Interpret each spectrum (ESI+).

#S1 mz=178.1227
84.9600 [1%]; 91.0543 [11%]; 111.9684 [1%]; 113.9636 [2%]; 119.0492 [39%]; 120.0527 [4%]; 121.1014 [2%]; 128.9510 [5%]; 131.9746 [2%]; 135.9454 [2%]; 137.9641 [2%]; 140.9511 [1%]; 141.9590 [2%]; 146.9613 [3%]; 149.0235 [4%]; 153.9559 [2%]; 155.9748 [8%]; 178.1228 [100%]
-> Ion formula C11H16NO+; adduct and structure open. It comes off at 611 s.
Assigned peaks: 91.0543 C7H7+; 119.0492 C8H7O+; 121.1014 C9H13+; 178.1228 precursor

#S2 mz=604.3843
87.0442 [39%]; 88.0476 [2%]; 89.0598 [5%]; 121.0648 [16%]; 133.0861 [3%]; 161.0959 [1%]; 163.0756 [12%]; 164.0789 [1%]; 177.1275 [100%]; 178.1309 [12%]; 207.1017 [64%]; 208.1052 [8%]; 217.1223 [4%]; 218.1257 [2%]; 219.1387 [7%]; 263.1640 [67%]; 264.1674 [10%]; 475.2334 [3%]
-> [M+NH4]+ of C34H50O8: Cc1cc(CCC(=O)OCCOCCOCCOC(=O)CCc2cc(C)c(O)c(C(C)(C)C)c2)cc(C(C)(C)C)c1O, or an isomer much like it. Class: Benzene and substituted derivatives. It comes off at 568 s.
Assigned peaks: 87.0442 C4H7O2+; 121.0648 C8H9O+; 163.0756 C10H11O2+; 177.1275 C12H17O+; 207.1017 C12H15O3+; 217.1223 C14H17O2+; 219.1387 C14H19O2+; 263.1640 C16H23O3+
Structure candidates for C34H50O8 [M+NH4]+, most likely first: Cc1cc(CCC(=O)OCCOCCOCCOC(=O)CCc2cc(C)c(O)c(C(C)(C)C)c2)cc(C(C)(C)C)c1O 0.43; none of these 0.57

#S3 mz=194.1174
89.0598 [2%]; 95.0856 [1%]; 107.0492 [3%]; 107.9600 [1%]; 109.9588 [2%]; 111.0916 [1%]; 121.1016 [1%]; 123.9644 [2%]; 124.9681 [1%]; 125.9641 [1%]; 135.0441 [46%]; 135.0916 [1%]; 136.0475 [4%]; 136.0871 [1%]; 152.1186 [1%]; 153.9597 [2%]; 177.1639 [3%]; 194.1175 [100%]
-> Ion formula C11H16NO2+; adduct and structure open. It comes off at 591 s.
Assigned peaks: 107.0492 C7H7O+; 135.0441 C8H7O2+; 194.1175 precursor

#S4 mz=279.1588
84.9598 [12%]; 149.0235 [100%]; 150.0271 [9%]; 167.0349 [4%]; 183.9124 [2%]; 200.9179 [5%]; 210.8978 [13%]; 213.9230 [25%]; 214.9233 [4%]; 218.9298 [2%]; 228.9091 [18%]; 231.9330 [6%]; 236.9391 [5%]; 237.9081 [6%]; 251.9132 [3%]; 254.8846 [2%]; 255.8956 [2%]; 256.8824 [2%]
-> Likely formula C16H22O4 ([M+H]+, ion C16H23O4+). Class: Benzene and substituted derivatives. It comes off at 718 s.
Assigned peaks: 149.0235 C8H5O3+
Structure candidates for C16H22O4 [M+H]+, most likely first: Dibutyl phthalate, CCCCOC(=O)c1ccccc1C(=O)OCCCC 0.17; Diisobutyl phthalate, CC(C)COC(=O)c1ccccc1C(=O)OCC(C)C 0.08; Octyl hydrogen phthalate, CCCCCCCCOC(=O)c1ccccc1C(=O)O 0.07; di-sec-butyl phthalate, CCC(C)OC(=O)c1ccccc1C(=O)OC(C)CC 0.04; MEHP, CCCCC(CC)COC(=O)c1ccccc1C(=O)O 0.04; none of these 0.60

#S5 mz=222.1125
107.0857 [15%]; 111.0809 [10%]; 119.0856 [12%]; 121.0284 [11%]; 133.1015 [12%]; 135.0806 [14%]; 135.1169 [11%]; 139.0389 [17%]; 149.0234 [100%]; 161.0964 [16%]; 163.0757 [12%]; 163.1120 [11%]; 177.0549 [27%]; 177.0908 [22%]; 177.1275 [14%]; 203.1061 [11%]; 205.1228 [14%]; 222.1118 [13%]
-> Ion formula C12H16NO3+; adduct and structure open. It comes off at 720 s.
Assigned peaks: 107.0857 C8H11+; 111.0809 C7H11O+; 119.0856 C9H11+; 121.0284 C7H5O2+; 133.1015 C10H13+; 135.0806 C9H11O+; 135.1169 C10H15+; 139.0389 C7H7O3+; 149.0234 C8H5O3+; 161.0964 C11H13O+; 163.0757 C10H11O2+; 163.1120 C11H15O+; 177.0549 C10H9O3+; 177.0908 C11H13O2+; 222.1118 precursor

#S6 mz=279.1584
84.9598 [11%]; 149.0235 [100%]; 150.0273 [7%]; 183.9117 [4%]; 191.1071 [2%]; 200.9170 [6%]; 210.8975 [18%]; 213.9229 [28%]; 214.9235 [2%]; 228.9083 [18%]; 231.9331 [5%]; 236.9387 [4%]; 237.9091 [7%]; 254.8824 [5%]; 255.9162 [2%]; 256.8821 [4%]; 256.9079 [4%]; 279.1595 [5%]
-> Likely formula C16H22O4 ([M+H]+, ion C16H23O4+). Class: Benzene and substituted derivatives. It comes off at 705 s.
Assigned peaks: 149.0235 C8H5O3+; 279.1595 precursor
Structure candidates for C16H22O4 [M+H]+, most likely first: Dibutyl phthalate, CCCCOC(=O)c1ccccc1C(=O)OCCCC 0.17; Diisobutyl phthalate, CC(C)COC(=O)c1ccccc1C(=O)OCC(C)C 0.08; Octyl hydrogen phthalate, CCCCCCCCOC(=O)c1ccccc1C(=O)O 0.07; di-sec-butyl phthalate, CCC(C)OC(=O)c1ccccc1C(=O)OC(C)CC 0.04; MEHP, CCCCC(CC)COC(=O)c1ccccc1C(=O)O 0.04; none of these 0.60

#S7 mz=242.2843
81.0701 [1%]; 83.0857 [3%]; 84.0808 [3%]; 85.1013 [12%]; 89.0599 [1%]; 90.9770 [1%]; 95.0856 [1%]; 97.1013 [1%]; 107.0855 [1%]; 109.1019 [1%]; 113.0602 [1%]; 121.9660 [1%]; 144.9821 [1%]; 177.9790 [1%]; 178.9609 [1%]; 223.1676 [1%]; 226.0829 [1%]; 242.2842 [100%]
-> Ion formula C16H36N+; adduct and structure open. Class: Organonitrogen compounds. It comes off at 575 s.
Assigned peaks: 83.0857 C6H11+; 85.1013 C6H13+; 97.1013 C7H13+; 242.2842 precursor

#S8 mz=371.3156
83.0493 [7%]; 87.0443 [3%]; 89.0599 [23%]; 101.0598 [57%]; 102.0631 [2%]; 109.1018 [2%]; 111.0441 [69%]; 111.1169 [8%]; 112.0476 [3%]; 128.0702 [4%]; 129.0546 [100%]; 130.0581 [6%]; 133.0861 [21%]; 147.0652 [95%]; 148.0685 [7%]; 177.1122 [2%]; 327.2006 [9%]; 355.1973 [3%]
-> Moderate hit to Di(2-ethylhexyl) adipate, CCCCC(CC)COC(=O)CCCCC(=O)OCC(CC)CCCC; C22H42O4 as [M+H]+. The formula is firmer than the structure. Belongs to Lipids and lipid-like molecules / Fatty Acyls. It comes off at 580 s.
Assigned peaks: 83.0493 C5H7O+; 101.0598 C5H9O2+; 111.0441 C6H7O2+; 129.0546 C6H9O3+; 147.0652 C6H11O4+

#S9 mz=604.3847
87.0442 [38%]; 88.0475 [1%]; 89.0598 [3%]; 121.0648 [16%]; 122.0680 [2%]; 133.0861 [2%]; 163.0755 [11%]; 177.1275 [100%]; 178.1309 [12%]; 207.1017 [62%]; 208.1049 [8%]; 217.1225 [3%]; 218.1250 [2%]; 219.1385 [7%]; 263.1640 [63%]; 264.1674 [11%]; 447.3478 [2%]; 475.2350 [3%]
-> [M+NH4]+ of C34H50O8: Cc1cc(CCC(=O)OCCOCCOCCOC(=O)CCc2cc(C)c(O)c(C(C)(C)C)c2)cc(C(C)(C)C)c1O, or an isomer much like it. Class: Benzene and substituted derivatives. It comes off at 580 s.
Assigned peaks: 87.0442 C4H7O2+; 121.0648 C8H9O+; 163.0755 C10H11O2+; 177.1275 C12H17O+; 207.1017 C12H15O3+; 219.1385 C14H19O2+; 263.1640 C16H23O3+
Structure candidates for C34H50O8 [M+NH4]+, most likely first: Cc1cc(CCC(=O)OCCOCCOCCOC(=O)CCc2cc(C)c(O)c(C(C)(C)C)c2)cc(C(C)(C)C)c1O 0.43; none of these 0.57

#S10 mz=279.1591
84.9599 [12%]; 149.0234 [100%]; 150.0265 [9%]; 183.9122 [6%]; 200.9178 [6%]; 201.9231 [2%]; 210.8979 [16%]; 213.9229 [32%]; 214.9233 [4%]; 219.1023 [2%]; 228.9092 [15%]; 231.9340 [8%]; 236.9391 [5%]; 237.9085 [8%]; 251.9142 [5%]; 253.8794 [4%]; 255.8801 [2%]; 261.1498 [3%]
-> Likely formula C16H22O4 ([M+H]+, ion C16H23O4+). Class: Benzene and substituted derivatives. It comes off at 681 s.
Assigned peaks: 149.0234 C8H5O3+
Structure candidates for C16H22O4 [M+H]+, most likely first: Dibutyl phthalate, CCCCOC(=O)c1ccccc1C(=O)OCCCC 0.17; Diisobutyl phthalate, CC(C)COC(=O)c1ccccc1C(=O)OCC(C)C 0.08; Octyl hydrogen phthalate, CCCCCCCCOC(=O)c1ccccc1C(=O)O 0.07; di-sec-butyl phthalate, CCC(C)OC(=O)c1ccccc1C(=O)OC(C)CC 0.04; MEHP, CCCCC(CC)COC(=O)c1ccccc1C(=O)O 0.04; none of these 0.60

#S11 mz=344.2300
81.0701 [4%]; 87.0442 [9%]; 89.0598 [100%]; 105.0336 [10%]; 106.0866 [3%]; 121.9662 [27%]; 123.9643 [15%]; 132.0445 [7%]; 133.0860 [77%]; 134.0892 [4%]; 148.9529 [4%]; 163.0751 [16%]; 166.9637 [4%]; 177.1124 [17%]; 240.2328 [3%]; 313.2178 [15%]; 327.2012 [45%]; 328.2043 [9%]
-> [M+NH4]+ of C14H30O8: heptaethylene glycol, OCCOCCOCCOCCOCCOCCOCCO, or an isomer much like it. Class: Organooxygen compounds. It comes off at 583 s.
Assigned peaks: 87.0442 C4H7O2+; 89.0598 C4H9O2+; 105.0336 C7H5O+; 133.0860 C6H13O3+; 163.0751 C10H11O2+; 177.1124 C8H17O4+; 327.2012 C14H31O8+
Structure candidates for C14H30O8 [M+NH4]+, most likely first: heptaethylene glycol, OCCOCCOCCOCCOCCOCCOCCO 0.46; none of these 0.54

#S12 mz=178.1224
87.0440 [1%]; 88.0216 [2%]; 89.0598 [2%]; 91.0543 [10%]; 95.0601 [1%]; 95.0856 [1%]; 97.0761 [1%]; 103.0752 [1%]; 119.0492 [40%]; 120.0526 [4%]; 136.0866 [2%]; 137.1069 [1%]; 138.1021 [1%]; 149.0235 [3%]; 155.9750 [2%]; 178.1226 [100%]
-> Ion formula C11H16NO+; adduct and structure open. It comes off at 572 s.
Assigned peaks: 91.0543 C7H7+; 119.0492 C8H7O+; 178.1226 precursor
Structure candidates for C11H16NO [M]+, most likely first: trimethyl(phenacyl)azanium, C[N+](C)(C)CC(=O)c1ccccc1 0.30; none of these 0.70

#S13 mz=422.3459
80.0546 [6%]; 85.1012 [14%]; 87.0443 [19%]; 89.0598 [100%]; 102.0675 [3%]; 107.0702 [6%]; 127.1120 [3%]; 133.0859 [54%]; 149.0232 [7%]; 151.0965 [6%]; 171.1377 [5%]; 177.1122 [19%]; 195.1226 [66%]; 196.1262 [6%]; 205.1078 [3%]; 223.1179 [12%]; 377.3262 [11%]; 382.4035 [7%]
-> Likely formula C22H44O6 ([M+NH4]+, ion C22H48NO6+). Class: Carboxylic acids and derivatives. It comes off at 570 s.
Assigned peaks: 85.1012 C6H13+; 87.0443 C4H7O2+; 107.0702 C4H11O3+; 151.0965 C6H15O4+; 171.1377 C10H19O2+; 195.1226 C8H19O5+; 223.1179 C9H19O6+; 377.3262 C21H45O5+
Structure candidates for C22H44O6 [M+NH4]+, most likely first: CCCCCCCCCCCCCOCCOCCOCCOCCOC=O (in silico) 0.12; none of these 0.88

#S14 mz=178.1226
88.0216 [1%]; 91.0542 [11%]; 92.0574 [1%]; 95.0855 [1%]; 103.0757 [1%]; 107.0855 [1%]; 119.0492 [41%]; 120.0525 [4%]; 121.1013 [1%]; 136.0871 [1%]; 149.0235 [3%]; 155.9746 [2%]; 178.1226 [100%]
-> Ion formula C11H16NO+; adduct and structure open. It comes off at 566 s.
Assigned peaks: 91.0542 C7H7+; 119.0492 C8H7O+; 178.1226 precursor
Structure candidates for C11H16NO [M]+, most likely first: trimethyl(phenacyl)azanium, C[N+](C)(C)CC(=O)c1ccccc1 0.30; none of these 0.70

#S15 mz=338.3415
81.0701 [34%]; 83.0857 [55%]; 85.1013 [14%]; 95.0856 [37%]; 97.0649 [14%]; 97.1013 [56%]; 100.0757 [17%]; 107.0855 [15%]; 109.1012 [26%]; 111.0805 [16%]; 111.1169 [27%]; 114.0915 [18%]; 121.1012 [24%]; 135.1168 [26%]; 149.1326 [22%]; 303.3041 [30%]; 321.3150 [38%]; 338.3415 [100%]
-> Ion formula C22H44NO+; adduct and structure open. Class: Fatty Acyls. It comes off at 573 s.
Assigned peaks: 81.0701 C6H9+; 83.0857 C6H11+; 85.1013 C6H13+; 95.0856 C7H11+; 97.0649 C6H9O+; 97.1013 C7H13+; 100.0757 C5H10NO+; 107.0855 C8H11+; 109.1012 C8H13+; 111.0805 C7H11O+; 111.1169 C8H15+; 114.0915 C6H12NO+; 121.1012 C9H13+; 135.1168 C10H15+; 149.1326 C11H17+; 303.3041 C22H39+; 321.3150 C22H41O+; 338.3415 precursor

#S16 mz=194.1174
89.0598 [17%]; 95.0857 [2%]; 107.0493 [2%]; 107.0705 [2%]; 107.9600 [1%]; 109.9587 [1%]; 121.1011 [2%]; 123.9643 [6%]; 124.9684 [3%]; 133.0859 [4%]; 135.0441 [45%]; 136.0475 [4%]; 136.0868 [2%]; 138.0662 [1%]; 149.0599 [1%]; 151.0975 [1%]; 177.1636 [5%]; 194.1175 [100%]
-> Ion formula C11H16NO2+; adduct and structure open. It comes off at 569 s.
Assigned peaks: 95.0857 C7H11+; 107.0493 C7H7O+; 121.1011 C9H13+; 135.0441 C8H7O2+; 194.1175 precursor
Structure candidates for C11H16NO2 [M]+, most likely first: (4-carboxyphenyl)methyl-trimethylazanium, C[N+](C)(C)Cc1ccc(C(=O)O)cc1 0.09; C[N+](C)(C)CC(=O)c1ccc(O)cc1 (in silico) 0.05; none of these 0.86

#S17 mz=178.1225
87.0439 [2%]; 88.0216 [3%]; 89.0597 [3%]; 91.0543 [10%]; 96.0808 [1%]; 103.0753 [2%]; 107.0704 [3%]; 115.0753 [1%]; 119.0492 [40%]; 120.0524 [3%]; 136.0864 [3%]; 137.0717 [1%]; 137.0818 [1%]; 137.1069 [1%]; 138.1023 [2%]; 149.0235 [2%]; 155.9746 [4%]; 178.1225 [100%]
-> Ion formula C11H16NO+; adduct and structure open. It comes off at 584 s.
Assigned peaks: 91.0543 C7H7+; 119.0492 C8H7O+; 178.1225 precursor

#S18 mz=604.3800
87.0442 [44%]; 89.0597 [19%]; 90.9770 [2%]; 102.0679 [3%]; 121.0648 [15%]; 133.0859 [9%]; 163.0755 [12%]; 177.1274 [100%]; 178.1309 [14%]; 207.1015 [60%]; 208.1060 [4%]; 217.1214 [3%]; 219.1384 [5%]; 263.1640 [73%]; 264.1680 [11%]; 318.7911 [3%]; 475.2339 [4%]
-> [M+NH4]+ of C34H50O8: Cc1cc(CCC(=O)OCCOCCOCCOC(=O)CCc2cc(C)c(O)c(C(C)(C)C)c2)cc(C(C)(C)C)c1O, or an isomer much like it. Class: Benzene and substituted derivatives. It comes off at 597 s.
Assigned peaks: 87.0442 C4H7O2+; 121.0648 C8H9O+; 163.0755 C10H11O2+; 177.1274 C12H17O+; 207.1015 C12H15O3+; 219.1384 C14H19O2+; 263.1640 C16H23O3+; 475.2339 C26H35O8+
Structure candidates for C34H50O8 [M+NH4]+, most likely first: Cc1cc(CCC(=O)OCCOCCOCCOC(=O)CCc2cc(C)c(O)c(C(C)(C)C)c2)cc(C(C)(C)C)c1O 0.42; none of these 0.58

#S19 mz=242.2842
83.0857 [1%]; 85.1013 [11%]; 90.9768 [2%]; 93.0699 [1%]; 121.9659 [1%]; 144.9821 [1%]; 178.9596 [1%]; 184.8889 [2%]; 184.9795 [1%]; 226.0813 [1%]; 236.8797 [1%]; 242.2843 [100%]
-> Ion formula C16H36N+; adduct and structure open. Class: Organonitrogen compounds. It comes off at 569 s.
Assigned peaks: 83.0857 C6H11+; 85.1013 C6H13+; 242.2843 precursor

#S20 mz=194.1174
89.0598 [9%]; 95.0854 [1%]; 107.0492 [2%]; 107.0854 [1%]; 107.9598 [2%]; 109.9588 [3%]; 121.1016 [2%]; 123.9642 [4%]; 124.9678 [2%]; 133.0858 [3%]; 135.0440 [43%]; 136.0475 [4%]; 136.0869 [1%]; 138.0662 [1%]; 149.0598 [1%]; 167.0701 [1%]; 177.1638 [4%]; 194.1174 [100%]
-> Ion formula C11H16NO2+; adduct and structure open. It comes off at 563 s.
Assigned peaks: 107.0492 C7H7O+; 135.0440 C8H7O2+; 194.1174 precursor
Structure candidates for C11H16NO2 [M]+, most likely first: (4-carboxyphenyl)methyl-trimethylazanium, C[N+](C)(C)Cc1ccc(C(=O)O)cc1 0.09; C[N+](C)(C)CC(=O)c1ccc(O)cc1 (in silico) 0.05; none of these 0.86

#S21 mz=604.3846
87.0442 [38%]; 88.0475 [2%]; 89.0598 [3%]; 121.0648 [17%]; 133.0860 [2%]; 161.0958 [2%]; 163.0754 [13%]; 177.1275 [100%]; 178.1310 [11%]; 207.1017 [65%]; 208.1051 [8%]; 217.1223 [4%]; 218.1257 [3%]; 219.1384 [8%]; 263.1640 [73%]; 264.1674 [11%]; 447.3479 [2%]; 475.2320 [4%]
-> [M+NH4]+ of C34H50O8: Cc1cc(CCC(=O)OCCOCCOCCOC(=O)CCc2cc(C)c(O)c(C(C)(C)C)c2)cc(C(C)(C)C)c1O, or an isomer much like it. Class: Benzene and substituted derivatives. It comes off at 574 s.
Assigned peaks: 87.0442 C4H7O2+; 121.0648 C8H9O+; 163.0754 C10H11O2+; 177.1275 C12H17O+; 207.1017 C12H15O3+; 219.1384 C14H19O2+; 263.1640 C16H23O3+
Structure candidates for C34H50O8 [M+NH4]+, most likely first: Cc1cc(CCC(=O)OCCOCCOCCOC(=O)CCc2cc(C)c(O)c(C(C)(C)C)c2)cc(C(C)(C)C)c1O 0.43; none of these 0.57

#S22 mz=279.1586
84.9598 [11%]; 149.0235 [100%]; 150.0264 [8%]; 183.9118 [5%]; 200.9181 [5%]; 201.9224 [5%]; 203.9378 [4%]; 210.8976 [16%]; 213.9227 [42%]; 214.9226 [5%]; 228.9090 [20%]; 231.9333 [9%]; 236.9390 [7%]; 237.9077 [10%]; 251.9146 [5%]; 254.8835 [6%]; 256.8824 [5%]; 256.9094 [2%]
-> Likely formula C16H22O4 ([M+H]+, ion C16H23O4+). Class: Benzene and substituted derivatives. It comes off at 676 s.
Assigned peaks: 149.0235 C8H5O3+
Structure candidates for C16H22O4 [M+H]+, most likely first: Dibutyl phthalate, CCCCOC(=O)c1ccccc1C(=O)OCCCC 0.17; Diisobutyl phthalate, CC(C)COC(=O)c1ccccc1C(=O)OCC(C)C 0.08; Octyl hydrogen phthalate, CCCCCCCCOC(=O)c1ccccc1C(=O)O 0.07; di-sec-butyl phthalate, CCC(C)OC(=O)c1ccccc1C(=O)OC(C)CC 0.04; MEHP, CCCCC(CC)COC(=O)c1ccccc1C(=O)O 0.04; none of these 0.60

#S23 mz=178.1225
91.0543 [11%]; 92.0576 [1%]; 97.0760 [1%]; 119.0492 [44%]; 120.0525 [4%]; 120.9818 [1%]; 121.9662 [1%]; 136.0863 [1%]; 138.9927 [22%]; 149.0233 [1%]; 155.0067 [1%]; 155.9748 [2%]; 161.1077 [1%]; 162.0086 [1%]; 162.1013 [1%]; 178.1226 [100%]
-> Ion formula C11H16NO+; adduct and structure open. It comes off at 589 s.
Assigned peaks: 91.0543 C7H7+; 119.0492 C8H7O+; 178.1226 precursor

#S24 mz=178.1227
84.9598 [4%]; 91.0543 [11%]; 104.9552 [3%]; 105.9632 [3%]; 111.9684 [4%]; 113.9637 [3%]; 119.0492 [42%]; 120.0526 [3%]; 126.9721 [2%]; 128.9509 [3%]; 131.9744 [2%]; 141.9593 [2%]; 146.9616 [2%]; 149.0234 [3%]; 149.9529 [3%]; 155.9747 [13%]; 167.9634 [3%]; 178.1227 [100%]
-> Ion formula C11H16NO+; adduct and structure open. It comes off at 605 s.
Assigned peaks: 91.0543 C7H7+; 119.0492 C8H7O+; 178.1227 precursor

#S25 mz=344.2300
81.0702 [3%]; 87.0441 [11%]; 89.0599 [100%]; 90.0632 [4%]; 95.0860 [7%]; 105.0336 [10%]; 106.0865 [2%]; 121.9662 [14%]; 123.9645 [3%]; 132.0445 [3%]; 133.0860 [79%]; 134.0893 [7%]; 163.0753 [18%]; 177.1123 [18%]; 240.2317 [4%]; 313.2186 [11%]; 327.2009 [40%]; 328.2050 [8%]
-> [M+NH4]+ of C14H30O8: heptaethylene glycol, OCCOCCOCCOCCOCCOCCOCCO, or an isomer much like it. Class: Organooxygen compounds. It comes off at 578 s.
Assigned peaks: 87.0441 C4H7O2+; 89.0599 C4H9O2+; 95.0860 C7H11+; 105.0336 C7H5O+; 133.0860 C6H13O3+; 163.0753 C10H11O2+; 177.1123 C8H17O4+; 327.2009 C14H31O8+
Structure candidates for C14H30O8 [M+NH4]+, most likely first: heptaethylene glycol, OCCOCCOCCOCCOCCOCCOCCO 0.46; none of these 0.54

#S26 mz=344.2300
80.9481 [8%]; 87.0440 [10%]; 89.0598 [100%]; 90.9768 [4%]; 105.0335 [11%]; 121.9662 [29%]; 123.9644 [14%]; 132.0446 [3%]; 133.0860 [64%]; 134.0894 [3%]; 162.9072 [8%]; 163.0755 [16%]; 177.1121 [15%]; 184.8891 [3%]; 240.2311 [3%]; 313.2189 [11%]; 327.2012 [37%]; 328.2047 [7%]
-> [M+NH4]+ of C14H30O8: heptaethylene glycol, OCCOCCOCCOCCOCCOCCOCCO, or an isomer much like it. Class: Organooxygen compounds. It comes off at 572 s.
Assigned peaks: 87.0440 C4H7O2+; 89.0598 C4H9O2+; 105.0335 C7H5O+; 133.0860 C6H13O3+; 163.0755 C10H11O2+; 177.1121 C8H17O4+; 327.2012 C14H31O8+
Structure candidates for C14H30O8 [M+NH4]+, most likely first: heptaethylene glycol, OCCOCCOCCOCCOCCOCCOCCO 0.45; none of these 0.55

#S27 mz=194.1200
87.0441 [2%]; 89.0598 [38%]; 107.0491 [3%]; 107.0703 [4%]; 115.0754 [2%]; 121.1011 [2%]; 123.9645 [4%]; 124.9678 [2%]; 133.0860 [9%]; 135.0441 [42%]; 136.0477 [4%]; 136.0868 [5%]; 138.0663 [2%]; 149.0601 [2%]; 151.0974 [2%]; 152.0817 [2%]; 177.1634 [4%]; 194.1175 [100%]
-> Ion formula C11H16NO2+; adduct and structure open. It comes off at 575 s.
Assigned peaks: 87.0441 C4H7O2+; 107.0491 C7H7O+; 115.0754 C6H11O2+; 121.1011 C9H13+; 135.0441 C8H7O2+; 149.0601 C9H9O2+; 194.1175 precursor

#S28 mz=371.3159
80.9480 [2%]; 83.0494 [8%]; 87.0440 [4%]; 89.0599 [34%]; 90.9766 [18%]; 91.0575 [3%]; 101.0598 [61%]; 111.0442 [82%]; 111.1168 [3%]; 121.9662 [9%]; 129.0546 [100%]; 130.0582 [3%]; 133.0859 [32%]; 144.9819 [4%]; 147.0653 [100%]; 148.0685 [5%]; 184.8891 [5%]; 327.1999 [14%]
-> Likely formula C22H42O4 ([M+H]+, ion C22H43O4+). Class: Fatty Acyls. It comes off at 586 s.
Assigned peaks: 83.0494 C5H7O+; 101.0598 C5H9O2+; 111.0442 C6H7O2+; 129.0546 C6H9O3+; 147.0653 C6H11O4+
Structure candidates for C22H42O4 [M+H]+, most likely first: Di(2-ethylhexyl) adipate, CCCCC(CC)COC(=O)CCCCC(=O)OCC(CC)CCCC 0.30; bis(2,2,4-trimethylpentyl) hexanedioate, CC(C)CC(C)(C)COC(=O)CCCCC(=O)OCC(C)(C)CC(C)C 0.05; Dioctyl adipate, CCCCCCCCOC(=O)CCCCC(=O)OCCCCCCCC 0.04; none of these 0.61

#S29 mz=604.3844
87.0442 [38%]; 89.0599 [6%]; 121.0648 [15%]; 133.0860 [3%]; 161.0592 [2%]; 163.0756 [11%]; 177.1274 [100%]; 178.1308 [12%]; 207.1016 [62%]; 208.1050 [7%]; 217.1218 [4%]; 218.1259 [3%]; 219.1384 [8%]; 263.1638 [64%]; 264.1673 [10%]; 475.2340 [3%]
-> [M+NH4]+ of C34H50O8: Cc1cc(CCC(=O)OCCOCCOCCOC(=O)CCc2cc(C)c(O)c(C(C)(C)C)c2)cc(C(C)(C)C)c1O, or an isomer much like it. Class: Benzene and substituted derivatives. It comes off at 586 s.
Assigned peaks: 87.0442 C4H7O2+; 121.0648 C8H9O+; 163.0756 C10H11O2+; 177.1274 C12H17O+; 207.1016 C12H15O3+; 219.1384 C14H19O2+; 263.1638 C16H23O3+
Structure candidates for C34H50O8 [M+NH4]+, most likely first: Cc1cc(CCC(=O)OCCOCCOCCOC(=O)CCc2cc(C)c(O)c(C(C)(C)C)c2)cc(C(C)(C)C)c1O 0.43; none of these 0.57

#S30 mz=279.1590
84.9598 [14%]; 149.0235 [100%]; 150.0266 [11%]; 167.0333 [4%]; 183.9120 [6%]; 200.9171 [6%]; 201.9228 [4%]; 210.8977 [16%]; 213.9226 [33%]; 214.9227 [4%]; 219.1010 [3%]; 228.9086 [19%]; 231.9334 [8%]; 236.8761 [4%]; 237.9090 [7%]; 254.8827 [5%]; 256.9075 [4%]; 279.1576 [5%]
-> Likely formula C16H22O4 ([M+H]+, ion C16H23O4+). Class: Benzene and substituted derivatives. It comes off at 697 s.
Assigned peaks: 149.0235 C8H5O3+; 167.0333 C8H7O4+; 279.1576 precursor
Structure candidates for C16H22O4 [M+H]+, most likely first: Dibutyl phthalate, CCCCOC(=O)c1ccccc1C(=O)OCCCC 0.17; Diisobutyl phthalate, CC(C)COC(=O)c1ccccc1C(=O)OCC(C)C 0.08; Octyl hydrogen phthalate, CCCCCCCCOC(=O)c1ccccc1C(=O)O 0.07; di-sec-butyl phthalate, CCC(C)OC(=O)c1ccccc1C(=O)OC(C)CC 0.04; MEHP, CCCCC(CC)COC(=O)c1ccccc1C(=O)O 0.04; none of these 0.60

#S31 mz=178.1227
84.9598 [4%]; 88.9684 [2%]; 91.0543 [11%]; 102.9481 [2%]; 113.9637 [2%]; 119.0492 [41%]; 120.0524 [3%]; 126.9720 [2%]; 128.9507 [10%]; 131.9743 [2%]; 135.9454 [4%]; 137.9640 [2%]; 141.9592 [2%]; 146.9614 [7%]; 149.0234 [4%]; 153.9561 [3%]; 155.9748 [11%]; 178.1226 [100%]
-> Ion formula C11H16NO+; adduct and structure open. It comes off at 616 s.
Assigned peaks: 91.0543 C7H7+; 119.0492 C8H7O+; 178.1226 precursor

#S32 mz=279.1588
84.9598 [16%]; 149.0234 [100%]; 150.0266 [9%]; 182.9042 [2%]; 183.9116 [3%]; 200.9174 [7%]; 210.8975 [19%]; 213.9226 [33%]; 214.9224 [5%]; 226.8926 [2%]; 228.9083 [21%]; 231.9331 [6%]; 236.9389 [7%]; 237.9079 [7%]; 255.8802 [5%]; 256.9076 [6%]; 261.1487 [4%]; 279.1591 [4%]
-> Likely formula C16H22O4 ([M+H]+, ion C16H23O4+). Class: Benzene and substituted derivatives. It comes off at 712 s.
Assigned peaks: 149.0234 C8H5O3+; 261.1487 C16H21O3+; 279.1591 precursor
Structure candidates for C16H22O4 [M+H]+, most likely first: Dibutyl phthalate, CCCCOC(=O)c1ccccc1C(=O)OCCCC 0.17; Diisobutyl phthalate, CC(C)COC(=O)c1ccccc1C(=O)OCC(C)C 0.08; Octyl hydrogen phthalate, CCCCCCCCOC(=O)c1ccccc1C(=O)O 0.07; di-sec-butyl phthalate, CCC(C)OC(=O)c1ccccc1C(=O)OC(C)CC 0.04; MEHP, CCCCC(CC)COC(=O)c1ccccc1C(=O)O 0.04; none of these 0.60

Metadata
Instrument: Q Exactive
Run type: blank
Dataset: ONR RatStudy
